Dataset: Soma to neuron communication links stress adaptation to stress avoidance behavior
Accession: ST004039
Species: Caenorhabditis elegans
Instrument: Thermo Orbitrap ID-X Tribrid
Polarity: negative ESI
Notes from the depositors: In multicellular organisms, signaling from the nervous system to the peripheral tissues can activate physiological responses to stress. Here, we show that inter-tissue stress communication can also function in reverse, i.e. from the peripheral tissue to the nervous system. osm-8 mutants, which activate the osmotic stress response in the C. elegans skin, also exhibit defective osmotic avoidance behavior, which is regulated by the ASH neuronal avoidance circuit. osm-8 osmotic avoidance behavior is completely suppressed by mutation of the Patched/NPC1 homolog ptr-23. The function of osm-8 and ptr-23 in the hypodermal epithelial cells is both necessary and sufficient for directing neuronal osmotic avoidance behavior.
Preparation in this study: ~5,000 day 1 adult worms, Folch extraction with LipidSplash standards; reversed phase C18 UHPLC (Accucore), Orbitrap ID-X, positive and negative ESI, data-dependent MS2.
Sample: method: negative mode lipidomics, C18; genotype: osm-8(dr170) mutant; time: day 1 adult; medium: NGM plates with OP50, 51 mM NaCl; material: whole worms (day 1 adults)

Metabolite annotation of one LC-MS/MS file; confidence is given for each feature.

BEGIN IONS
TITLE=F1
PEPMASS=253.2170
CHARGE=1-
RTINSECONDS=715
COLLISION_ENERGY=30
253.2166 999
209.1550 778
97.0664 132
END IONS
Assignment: The ion is C16H29O2-. Likely class: Fatty Acyls. May be an in-source fragment.

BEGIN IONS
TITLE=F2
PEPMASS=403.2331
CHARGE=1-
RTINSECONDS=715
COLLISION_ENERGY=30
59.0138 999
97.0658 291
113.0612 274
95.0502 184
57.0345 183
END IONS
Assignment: The ion is C20H35O8-.

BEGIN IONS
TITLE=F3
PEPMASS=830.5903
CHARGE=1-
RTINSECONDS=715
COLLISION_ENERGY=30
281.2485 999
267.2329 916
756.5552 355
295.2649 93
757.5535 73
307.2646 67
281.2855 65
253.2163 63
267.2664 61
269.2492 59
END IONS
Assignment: Level 3: PC 17:1_18:1 | C43H82NO8P | [M+CH3COO]-.
